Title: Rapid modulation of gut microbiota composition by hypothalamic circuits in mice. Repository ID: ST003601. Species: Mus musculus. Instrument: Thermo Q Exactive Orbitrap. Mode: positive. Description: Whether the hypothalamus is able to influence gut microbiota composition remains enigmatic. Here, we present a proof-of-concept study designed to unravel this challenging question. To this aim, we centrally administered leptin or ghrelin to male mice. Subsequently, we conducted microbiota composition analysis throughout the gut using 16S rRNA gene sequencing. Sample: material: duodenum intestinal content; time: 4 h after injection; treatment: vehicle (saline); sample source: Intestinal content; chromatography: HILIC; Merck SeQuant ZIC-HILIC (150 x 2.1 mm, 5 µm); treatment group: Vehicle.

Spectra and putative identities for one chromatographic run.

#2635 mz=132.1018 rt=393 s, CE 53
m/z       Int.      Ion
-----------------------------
72.0809   100       C4H10N+ loss of C2H4O2
86.0965   37        C5H12N+ loss of CH2O2
55.0547   27        C4H7+ loss of C2H7NO2
132.1015  8         C6H14NO2+ (precursor)
57.0576   6
55.0569   6
58.0893   4
63.9417   4
-> C6H14NO2+; most likely C6H13NO2 as [M+H]+. No structure assigned. (p = 0.99).
Candidates for C6H13NO2 [M+H]+, with the chance of each: Valine methyl ester, COC(=O)C(N)C(C)C: 0.46 | beta-Homovaline, CC(C)C(N)CC(=O)O: 0.04 | other: 0.50

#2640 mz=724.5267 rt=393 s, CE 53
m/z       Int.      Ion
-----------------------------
91.0543   100       C7H7+
67.0544   84        C5H7+
79.0543   68        C6H7+
55.0546   45        C4H7+
95.0492   44        C6H7O+
362.2766  43
361.2724  39
92.0037   37
93.0700   35        C7H9+
584.5085  35
81.0698   34        C6H9+
364.2614  34        C18H39NO4P+
365.2650  32
105.0700  25        C8H9+
-> The ion is C41H75NO7P+. (p = 0.96)

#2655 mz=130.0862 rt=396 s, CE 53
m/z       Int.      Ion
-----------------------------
70.0653   100       C4H8N+ loss of C2H4O2
130.0864  20        C6H12NO2+ (precursor)
88.0393   13        C3H6NO2+ loss of C3H6
71.0129   11        C3H3O2+ loss of C3H9N
84.0444   5         C4H6NO+ loss of C2H6O
92.0060   5
91.9994   4
84.0809   4
81.9421   2
-> C6H12NO2+; most likely C6H11NO2 as [M+H]+. No structure assigned. (p = 0.97).
Candidates for C6H11NO2 [M+H]+, with the chance of each: 3-iminohexanoic acid, CCCC(=N)CC(=O)O: 0.05 | O=C(O)CC1CCCN1: 0.05 | other: 0.90

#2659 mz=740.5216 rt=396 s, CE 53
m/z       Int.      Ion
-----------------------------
599.5043  100       C39H67O4+
740.5232  98        C41H75NO8P+ (precursor)
91.0543   70        C7H7+
67.0545   51        C5H7+
79.0543   32        C6H7+
57.0703   23        C4H9+
95.0493   23        C6H7O+
81.0700   22        C6H9+
55.0546   20        C4H7+
95.0854   20        C7H11+
105.0700  19        C8H9+
93.0699   14        C7H9+
92.0039   13
71.0856   12        C5H11+
-> Fragments are those of a phosphatidylethanolamine. Mass fits PE 36:4, C41H74NO8P, as [M+H]+.

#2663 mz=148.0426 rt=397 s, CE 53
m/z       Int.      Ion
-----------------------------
58.9953   100       C2H3S+ loss of C3H7NO2
85.0108   47        C4H5S+ loss of CH5NO2
131.0163  27        C5H7O2S+ loss of NH3
102.0374  25        C4H8NS+ loss of CH2O2
148.0428  15        C5H10NO2S+ (precursor)
86.9900   15        C3H3OS+ loss of C2H7NO
105.0004  14        C3H5O2S+ loss of C2H5N
76.0216   13        C2H6NS+ loss of C3H4O2
92.0013   8
78.1042   7
88.8732   7
81.0451   7
69.9553   6
-> The ion is C5H10NO2S+. (p = 1.00)

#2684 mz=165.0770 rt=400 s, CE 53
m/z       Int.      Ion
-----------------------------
165.0773  100       C7H9N4O+ (precursor)
69.0451   10        C3H5N2+ loss of C4H4N2O
108.0554  8         C5H6N3+ loss of C2H3NO
124.0509  7         C5H6N3O+ loss of C2H3N
124.0597  6
81.0448   6         C4H5N2+ loss of C3H4N2O
126.0671  5         C5H8N3O+ loss of C2HN
122.0592  5         C5H6N4+•
134.0954  4
119.9241  4
113.0390  4
72.9154   3
66.0354   3
-> The ion is C7H9N4O+. (p = 1.00)

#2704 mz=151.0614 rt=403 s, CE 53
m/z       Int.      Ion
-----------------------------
151.0616  100       C6H7N4O+ (precursor)
110.0350  12        C4H4N3O+ loss of C2H3N
92.0027   9
55.0294   7         C2H3N2+ loss of C4H4N2O
94.0401   6         C4H4N3+ loss of C2H3NO
133.0509  5         C6H5N4+ loss of H2O
87.0041   4
113.9636  4
82.0402   4         C3H4N3+ loss of C3H3NO
108.0558  3         C5H6N3+ loss of HNCO
69.0447   3         C3H5N2+ loss of C3H2N2O
124.0506  3         C5H6N3O+ loss of HCN
110.0202  3
81.0450   2         C4H5N2+ loss of C2H2N2O
-> The ion is C6H7N4O+. (p = 1.00)

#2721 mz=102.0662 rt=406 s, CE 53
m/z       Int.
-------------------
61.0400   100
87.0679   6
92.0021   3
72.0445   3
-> The ion is C3H8N3O+. (p = 1.00)

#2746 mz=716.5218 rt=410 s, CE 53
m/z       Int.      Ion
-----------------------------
577.5131  100
67.0545   57        C5H7+
81.0700   30        C6H9+
55.0546   29        C4H7+
95.0855   23        C7H11+
57.0703   19        C4H9+
69.0700   18        C5H9+
79.0545   15        C6H7+
576.5064  9
93.0698   8         C7H9+
68.0578   8
575.5024  7         C37H67O4+
83.0855   7         C6H11+
82.0733   7
-> Best ion formula, uncertain: C39H75NO8P+. (p = 0.75)

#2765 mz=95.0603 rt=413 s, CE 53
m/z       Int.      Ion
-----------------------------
54.0343   100       C3H4N+ loss of C2H3N
55.0421   3
-> The ion is C5H7N2+. (p = 1.00)

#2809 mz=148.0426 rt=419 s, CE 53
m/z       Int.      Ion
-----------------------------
58.9953   100       C2H3S+ loss of C3H7NO2
85.0107   38        C4H5S+ loss of CH5NO2
148.0430  27        C5H10NO2S+ (precursor)
102.0374  18        C4H8NS+ loss of CH2O2
86.9897   17        C3H3OS+ loss of C2H7NO
131.0163  14        C5H7O2S+ loss of NH3
105.0006  12        C3H5O2S+ loss of C2H5N
133.9838  10
126.9094  9
76.9867   8
88.9208   8
50.0045   7
-> The ion is C5H10NO2S+. (p = 1.00)

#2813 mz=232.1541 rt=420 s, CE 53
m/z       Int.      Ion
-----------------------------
85.0285   100       C4H5O2+
232.1544  33        C11H22NO4+ (precursor)
173.0811  8         C8H13O4+ loss of C3H9N
60.0811   7         C3H10N+
57.0339   4         C3H5O+
144.1021  2         C7H14NO2+ loss of C4H8O2
58.0655   1         C3H8N+
84.0810   1         C5H10N+
71.0492   1         C4H7O+
-> C11H22NO4, seen as [M]+: CAR 4:0. Branching and the place of the chain on the backbone are not determined.
